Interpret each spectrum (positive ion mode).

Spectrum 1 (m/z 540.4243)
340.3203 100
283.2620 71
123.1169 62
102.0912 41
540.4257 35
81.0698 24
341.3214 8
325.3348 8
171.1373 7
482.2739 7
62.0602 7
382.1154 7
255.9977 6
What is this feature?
C31H58NO6+; most likely C31H57NO6 as [M+H]+. No structure assigned. tR 8.2 min.
Peak assignments: m/z 62.0602 C2H8NO+ | m/z 81.0698 C6H9+ | m/z 102.0912 C5H12NO+ | m/z 123.1169 C9H15+ | m/z 171.1373 C10H19O2+ | m/z 283.2620 C18H35O2+ | m/z 340.3203 C21H42NO2+ | m/z 540.4257 C31H58NO6+ precursor
Ranked candidates for C31H57NO6 [M+H]+: CCCCCCCCCCCCCCCC(=O)OCCN1C(C)(C)CC(OC(=O)CCC(=O)O)CC1(C)C (in silico), p=0.23 | other, p=0.77

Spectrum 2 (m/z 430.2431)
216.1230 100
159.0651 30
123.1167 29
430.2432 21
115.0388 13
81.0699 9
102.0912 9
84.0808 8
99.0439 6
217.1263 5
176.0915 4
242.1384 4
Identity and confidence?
Ion formula C21H36NO8+; adduct and structure open. Class: Carboxylic acids and derivatives. tR 3.2 min.
Peak assignments: m/z 81.0699 C6H9+ | m/z 84.0808 C5H10N+ | m/z 99.0439 C5H7O2+ | m/z 102.0912 C5H12NO+ | m/z 115.0388 C5H7O3+ | m/z 123.1167 C9H15+ | m/z 159.0651 C7H11O4+ | m/z 176.0915 C7H14NO4+ | m/z 216.1230 C10H18NO4+ | m/z 430.2432 C21H36NO8+ precursor

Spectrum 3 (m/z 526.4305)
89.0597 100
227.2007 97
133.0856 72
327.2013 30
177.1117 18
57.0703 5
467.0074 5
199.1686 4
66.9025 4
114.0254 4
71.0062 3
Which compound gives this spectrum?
C27H60NO8+; most likely C27H56O8 as [M+NH4]+. No structure assigned. Class: Organooxygen compounds. tR 7.1 min.
Peak assignments: m/z 57.0703 C4H9+ | m/z 199.1686 C12H23O2+ | m/z 227.2007 C14H27O2+ | m/z 327.2013 C14H31O8+ (loss of C13H29N)
Ranked candidates for C27H56O8 [M+NH4]+: CCCCCCCCCCCCCOCCOCCOCCOCCOCCOCCOCCO, p=0.30 | CC(C)CCCCCCCCCCOCCOCCOCCOCCOCCOCCOCCO, p=0.06 | other, p=0.64

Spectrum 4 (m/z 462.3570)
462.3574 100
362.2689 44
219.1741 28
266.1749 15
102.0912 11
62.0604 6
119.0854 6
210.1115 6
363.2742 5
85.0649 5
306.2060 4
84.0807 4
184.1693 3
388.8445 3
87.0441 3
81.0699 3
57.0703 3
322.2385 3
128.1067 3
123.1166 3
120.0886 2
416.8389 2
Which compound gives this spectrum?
C28H48NO4+; most likely C28H47NO4 as [M+H]+. No structure assigned. tR 5.5 min.
Peak assignments: m/z 57.0703 C4H9+ | m/z 62.0604 C2H8NO+ | m/z 81.0699 C6H9+ | m/z 84.0807 C5H10N+ | m/z 85.0649 C5H9O+ | m/z 87.0441 C4H7O2+ | m/z 102.0912 C5H12NO+ | m/z 119.0854 C9H11+ | m/z 123.1166 C9H15+ | m/z 128.1067 C7H14NO+ | m/z 184.1693 C11H22NO+ | m/z 210.1115 C11H16NO3+ | m/z 219.1741 C15H23O+ | m/z 266.1749 C15H24NO3+ (loss of C13H24O) | m/z 306.2060 C18H28NO3+ (loss of C10H20O) | m/z 322.2385 C19H32NO3+ (loss of C9H16O) | m/z 362.2689 C22H36NO3+ (loss of C6H12O) | m/z 462.3574 C28H48NO4+ precursor
Ranked candidates for C28H47NO4 [M+H]+: CC(C)(C)c1cc(CCC(=O)OCCN2C(C)(C)CC(O)CC2(C)C)cc(C(C)(C)C)c1O (in silico), p=0.18 | CC(C)(C)c1cc(CCC(=O)OC2CC(C)(C)N(CCO)C(C)(C)C2)cc(C(C)(C)C)c1O, p=0.06 | CCCCc1cc(CCC(=O)OCCN2C(C)(C)CC(O)CC2(C)C)cc(CCCC)c1O, p=0.05 | other, p=0.71

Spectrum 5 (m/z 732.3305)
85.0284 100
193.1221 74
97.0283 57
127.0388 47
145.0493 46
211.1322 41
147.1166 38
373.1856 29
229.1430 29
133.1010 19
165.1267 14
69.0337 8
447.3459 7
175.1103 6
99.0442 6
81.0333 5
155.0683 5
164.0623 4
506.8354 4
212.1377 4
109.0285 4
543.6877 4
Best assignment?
C30H54NO19+; most likely C30H50O19 as [M+NH4]+. No structure assigned. tR 3.7 min.
Peak assignments: m/z 69.0337 C4H5O+ | m/z 81.0333 C5H5O+ | m/z 85.0284 C4H5O2+ | m/z 97.0283 C5H5O2+ | m/z 99.0442 C5H7O2+ | m/z 109.0285 C6H5O2+ | m/z 127.0388 C6H7O3+ | m/z 133.1010 C10H13+ | m/z 145.0493 C6H9O4+ | m/z 147.1166 C11H15+ | m/z 165.1267 C11H17O+ | m/z 193.1221 C12H17O2+ | m/z 211.1322 C12H19O3+ | m/z 229.1430 C12H21O4+ | m/z 373.1856 C18H29O8+

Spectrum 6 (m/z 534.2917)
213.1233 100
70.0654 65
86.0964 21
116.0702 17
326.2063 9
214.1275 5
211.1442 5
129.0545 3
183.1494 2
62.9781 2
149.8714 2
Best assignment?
C26H40N5O7+; most likely C26H39N5O7 as [M+H]+. No structure assigned. tR 2.8 min.
Peak assignments: m/z 70.0654 C4H8N+ | m/z 86.0964 C5H12N+ | m/z 116.0702 C5H10NO2+ | m/z 211.1442 C11H19N2O2+ | m/z 213.1233 C10H17N2O3+ | m/z 326.2063 C16H28N3O4+

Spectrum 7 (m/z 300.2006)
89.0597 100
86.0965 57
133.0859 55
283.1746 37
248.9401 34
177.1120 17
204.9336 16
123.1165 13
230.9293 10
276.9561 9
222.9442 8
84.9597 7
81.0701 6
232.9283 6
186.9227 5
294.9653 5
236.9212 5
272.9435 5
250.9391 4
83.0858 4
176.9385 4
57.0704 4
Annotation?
Ion formula C12H30NO7+; adduct and structure open. Class: Organooxygen compounds. tR 2.4 min.
Peak assignments: m/z 57.0704 C4H9+ | m/z 81.0701 C6H9+ | m/z 83.0858 C6H11+ | m/z 89.0597 C4H9O2+ | m/z 123.1165 C9H15+ (loss of C3H15NO7) | m/z 133.0859 C6H13O3+ (loss of C6H17NO4) | m/z 283.1746 C12H27O7+ (loss of NH3)

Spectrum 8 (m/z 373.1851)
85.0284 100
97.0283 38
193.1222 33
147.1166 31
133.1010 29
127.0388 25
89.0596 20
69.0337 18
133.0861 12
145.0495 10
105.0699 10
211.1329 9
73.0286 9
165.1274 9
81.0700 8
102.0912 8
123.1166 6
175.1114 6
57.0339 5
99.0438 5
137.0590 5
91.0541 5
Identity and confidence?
Ion formula C18H29O8+; adduct and structure open. tR 3.7 min.
Peak assignments: m/z 57.0339 C3H5O+ | m/z 69.0337 C4H5O+ | m/z 73.0286 C3H5O2+ | m/z 81.0700 C6H9+ | m/z 85.0284 C4H5O2+ | m/z 89.0596 C4H9O2+ | m/z 91.0541 C7H7+ | m/z 97.0283 C5H5O2+ | m/z 99.0438 C5H7O2+ | m/z 105.0699 C8H9+ | m/z 123.1166 C9H15+ | m/z 127.0388 C6H7O3+ | m/z 133.0861 C6H13O3+ | m/z 133.1010 C10H13+ | m/z 137.0590 C8H9O2+ | m/z 145.0495 C6H9O4+ | m/z 147.1166 C11H15+ | m/z 165.1274 C11H17O+ | m/z 175.1114 C12H15O+ (loss of C6H14O7) | m/z 193.1222 C12H17O2+ (loss of C6H12O6) | m/z 211.1329 C12H19O3+ (loss of C6H10O5)

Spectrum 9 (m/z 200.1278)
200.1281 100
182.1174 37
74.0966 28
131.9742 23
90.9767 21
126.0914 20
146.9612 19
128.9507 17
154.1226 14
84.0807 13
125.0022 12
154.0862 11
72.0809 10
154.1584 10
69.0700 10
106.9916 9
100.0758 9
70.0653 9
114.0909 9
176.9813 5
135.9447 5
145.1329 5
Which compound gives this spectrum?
Ion formula C10H18NO3+; adduct and structure open. tR 6.9 min.
Peak assignments: m/z 69.0700 C5H9+ (loss of C5H9NO3) | m/z 70.0653 C4H8N+ (loss of C6H10O3) | m/z 72.0809 C4H10N+ (loss of C6H8O3) | m/z 74.0966 C4H12N+ (loss of C6H6O3) | m/z 84.0807 C5H10N+ (loss of C5H8O3) | m/z 100.0758 C5H10NO+ (loss of C5H8O2) | m/z 114.0909 C6H12NO+ (loss of C4H6O2) | m/z 126.0914 C7H12NO+ (loss of C3H6O2) | m/z 154.0862 C8H12NO2+ (loss of C2H6O) | m/z 154.1226 C9H16NO+ (loss of CH2O2) | m/z 182.1174 C10H16NO2+ (loss of H2O) | m/z 200.1281 C10H18NO3+ precursor

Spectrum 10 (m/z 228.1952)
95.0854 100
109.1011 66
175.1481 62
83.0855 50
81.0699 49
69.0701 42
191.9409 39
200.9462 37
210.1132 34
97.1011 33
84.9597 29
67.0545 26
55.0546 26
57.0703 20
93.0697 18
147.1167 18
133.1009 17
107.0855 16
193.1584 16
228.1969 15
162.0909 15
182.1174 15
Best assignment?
Ion formula C13H26NO2+; adduct and structure open. tR 4.7 min.
Peak assignments: m/z 55.0546 C4H7+ (loss of C9H19NO2) | m/z 57.0703 C4H9+ (loss of C9H17NO2) | m/z 67.0545 C5H7+ (loss of C8H19NO2) | m/z 69.0701 C5H9+ (loss of C8H17NO2) | m/z 81.0699 C6H9+ (loss of C7H17NO2) | m/z 83.0855 C6H11+ (loss of C7H15NO2) | m/z 93.0697 C7H9+ (loss of C6H17NO2) | m/z 95.0854 C7H11+ (loss of C6H15NO2) | m/z 97.1011 C7H13+ (loss of C6H13NO2) | m/z 107.0855 C8H11+ (loss of C5H15NO2) | m/z 109.1011 C8H13+ (loss of C5H13NO2) | m/z 133.1009 C10H13+ (loss of C3H13NO2) | m/z 147.1167 C11H15+ (loss of C2H11NO2) | m/z 175.1481 C13H19+ (loss of 2 H2O + NH3) | m/z 193.1584 C13H21O+ (loss of H2O + NH3) | m/z 228.1969 C13H26NO2+ precursor

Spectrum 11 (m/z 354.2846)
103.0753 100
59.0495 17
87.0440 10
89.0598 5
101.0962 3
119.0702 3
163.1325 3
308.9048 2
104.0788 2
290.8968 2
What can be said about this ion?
C17H40NO6+; most likely C17H36O6 as [M+NH4]+. No structure assigned. Class: Organooxygen compounds. tR 5.5 min.
Peak assignments: m/z 59.0495 C3H7O+ | m/z 87.0440 C4H7O2+ | m/z 89.0598 C4H9O2+ | m/z 103.0753 C5H11O2+
Ranked candidates for C17H36O6 [M+NH4]+: CCCCOCCOCCOCOCCOCCOCCCC, p=0.25 | other, p=0.75

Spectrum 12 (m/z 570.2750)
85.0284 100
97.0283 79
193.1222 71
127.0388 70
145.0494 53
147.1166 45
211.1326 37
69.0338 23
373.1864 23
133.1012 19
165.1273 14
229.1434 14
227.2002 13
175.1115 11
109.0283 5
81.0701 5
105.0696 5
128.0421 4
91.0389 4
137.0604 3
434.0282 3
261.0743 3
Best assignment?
C24H44NO14+; most likely C24H40O14 as [M+NH4]+. No structure assigned. tR 3.8 min.
Peak assignments: m/z 69.0338 C4H5O+ | m/z 81.0701 C6H9+ | m/z 85.0284 C4H5O2+ | m/z 97.0283 C5H5O2+ | m/z 105.0696 C8H9+ | m/z 109.0283 C6H5O2+ | m/z 127.0388 C6H7O3+ | m/z 133.1012 C10H13+ | m/z 145.0494 C6H9O4+ | m/z 147.1166 C11H15+ | m/z 165.1273 C11H17O+ | m/z 175.1115 C12H15O+ | m/z 193.1222 C12H17O2+ | m/z 211.1326 C12H19O3+ | m/z 227.2002 C14H27O2+ | m/z 229.1434 C12H21O4+ | m/z 373.1864 C18H29O8+ (loss of C6H15NO6)

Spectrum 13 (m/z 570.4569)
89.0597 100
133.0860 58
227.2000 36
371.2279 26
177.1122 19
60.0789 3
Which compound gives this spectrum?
C29H64NO9+; most likely C29H60O9 as [M+NH4]+. No structure assigned. Class: Organooxygen compounds. tR 7.1 min.
Peak assignments: m/z 89.0597 C4H9O2+ | m/z 133.0860 C6H13O3+ | m/z 177.1122 C8H17O4+ | m/z 227.2000 C14H27O2+ | m/z 371.2279 C16H35O9+ (loss of C13H29N)
Ranked candidates for C29H60O9 [M+NH4]+: CCCCCCCCCCCC(C)OCCOCCOCCOCCOCCOCCOCCOCCO, p=0.26 | CCCCCCCCCCCCCOCCOCCOCCOCCOCCOCCOCCOCCO, p=0.14 | CCCCCCCCCCC(CC)OCCOCCOCCOCCOCCOCCOCCOCCO (in silico), p=0.04 | CCCCCCC(CCCCCC)OCCOCCOCCOCCOCCOCCOCCOCCO (in silico), p=0.03 | other, p=0.53

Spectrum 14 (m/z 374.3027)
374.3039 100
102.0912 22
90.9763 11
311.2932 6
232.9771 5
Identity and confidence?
Ion formula C22H41NNaO2+; adduct and structure open. Another ion of the same compound would help confirm this. tR 7.4 min.
Peak assignments: m/z 102.0912 C5H12NO+ | m/z 311.2932 C20H39O2+ (loss of C2H2NNa) | m/z 374.3039 C22H41NNaO2+ precursor

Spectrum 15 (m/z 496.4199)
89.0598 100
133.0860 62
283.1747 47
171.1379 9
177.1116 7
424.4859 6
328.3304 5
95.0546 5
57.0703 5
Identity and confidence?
C26H58NO7+; most likely C26H54O7 as [M+NH4]+. No structure assigned. Class: Organooxygen compounds. tR 7.5 min.
Peak assignments: m/z 57.0703 C4H9+ | m/z 171.1379 C10H19O2+ | m/z 283.1747 C12H27O7+
Ranked candidates for C26H54O7 [M+NH4]+: 3,6,9,12,15,18-Hexaoxadotriacontan-1-ol, CCCCCCCCCCCCCCOCCOCCOCCOCCOCCOCCO, p=0.30 | CCCCCCCCCCCCC(C)OCCOCCOCCOCCOCCOCCO (in silico), p=0.07 | other, p=0.63

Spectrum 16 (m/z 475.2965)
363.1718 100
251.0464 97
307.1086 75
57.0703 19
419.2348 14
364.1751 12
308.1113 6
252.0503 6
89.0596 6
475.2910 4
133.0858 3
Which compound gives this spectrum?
C28H44O4P+; most likely C28H43O4P as [M+H]+. No structure assigned. tR 6.7 min.
Peak assignments: m/z 57.0703 C4H9+ | m/z 251.0464 C12H12O4P+ | m/z 307.1086 C16H20O4P+ (loss of C12H24) | m/z 363.1718 C20H28O4P+ (loss of C8H16) | m/z 419.2348 C24H36O4P+ (loss of C4H8)
Ranked candidates for C28H43O4P [M+H]+: bis(2,4-ditert-butylphenyl) hydrogen phosphate, CC(C)(C)c1ccc(OP(=O)(O)Oc2ccc(C(C)(C)C)cc2C(C)(C)C)c(C(C)(C)C)c1, p=0.30 | bis(3,5-ditert-butylphenyl) hydrogen phosphate, CC(C)(C)c1cc(OP(=O)(O)Oc2cc(C(C)(C)C)cc(C(C)(C)C)c2)cc(C(C)(C)C)c1, p=0.04 | CC(C)(C)CC(C)(C)c1ccc(OP(=O)(O)Oc2ccc(C(C)(C)CC(C)(C)C)cc2)cc1, p=0.04 | bis(2,6-ditert-butylphenyl) hydrogen phosphate, CC(C)(C)c1cccc(C(C)(C)C)c1OP(=O)(O)Oc1c(C(C)(C)C)cccc1C(C)(C)C, p=0.03 | other, p=0.59

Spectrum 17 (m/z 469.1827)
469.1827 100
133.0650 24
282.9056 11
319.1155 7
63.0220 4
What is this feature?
Ion formula C24H30NaO8+; adduct and structure open. tR 4.6 min.
Peak assignments: m/z 63.0220 C5H3+ | m/z 133.0650 C9H9O+ | m/z 319.1155 C15H20NaO6+ (loss of C9H10O2) | m/z 469.1827 C24H30NaO8+ precursor
Ranked candidates for C24H30O8 [M+Na]+: CC=Cc1cc(OC)c(OC(C)C(OC(C)=O)c2cc(OC)c(O)c(OC)c2)c(OC)c1, p=0.10 | other, p=0.90

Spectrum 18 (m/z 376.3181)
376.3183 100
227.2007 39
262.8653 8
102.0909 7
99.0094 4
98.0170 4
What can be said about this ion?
Ion formula C22H43NNaO2+; adduct and structure open. Another ion of the same compound would help confirm this. tR 7.8 min.
Peak assignments: m/z 102.0909 C5H12NO+ | m/z 227.2007 C14H27O2+ (loss of C8H16NNa) | m/z 376.3183 C22H43NNaO2+ precursor

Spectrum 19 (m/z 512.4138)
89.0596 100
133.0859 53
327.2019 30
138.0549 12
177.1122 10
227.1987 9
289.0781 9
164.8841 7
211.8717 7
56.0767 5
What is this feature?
C26H58NO8+; most likely C26H54O8 as [M+NH4]+. No structure assigned. Class: Organooxygen compounds. tR 6.8 min.
Peak assignments: m/z 89.0596 C4H9O2+ | m/z 133.0859 C6H13O3+ | m/z 177.1122 C8H17O4+ | m/z 327.2019 C14H31O8+ (loss of C12H27N)
Ranked candidates for C26H54O8 [M+NH4]+: Dodecylheptaglycol, CCCCCCCCCCCCOCCOCCOCCOCCOCCOCCOCCO, p=0.30 | CCCCCCCCCCC(C)OCCOCCOCCOCCOCCOCCOCCO (in silico), p=0.05 | other, p=0.65

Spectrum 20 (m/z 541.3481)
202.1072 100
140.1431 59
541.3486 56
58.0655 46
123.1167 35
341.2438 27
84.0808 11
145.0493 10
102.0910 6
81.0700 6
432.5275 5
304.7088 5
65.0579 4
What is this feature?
C28H49N2O8+; most likely C28H48N2O8 as [M+H]+. No structure assigned. tR 2.8 min.
Peak assignments: m/z 58.0655 C3H8N+ | m/z 81.0700 C6H9+ | m/z 84.0808 C5H10N+ | m/z 102.0910 C5H12NO+ | m/z 123.1167 C9H15+ | m/z 140.1431 C9H18N+ | m/z 145.0493 C6H9O4+ | m/z 202.1072 C9H16NO4+ | m/z 341.2438 C18H33N2O4+ | m/z 541.3486 C28H49N2O8+ precursor
Ranked candidates for C28H48N2O8 [M+H]+: CC1(C)CC(OC(=O)CCC(=O)OCCOC(=O)CCC(=O)OC2CC(C)(C)NC(C)(C)C2)CC(C)(C)N1 (in silico), p=0.16 | other, p=0.84

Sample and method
Acquired on: Q Exactive
Study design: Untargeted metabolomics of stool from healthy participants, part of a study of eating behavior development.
Run type: blank
Method: C18 RP-UHPLC, Q Exactive, positive mode
Title: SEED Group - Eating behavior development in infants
Keywords: Metabolomics
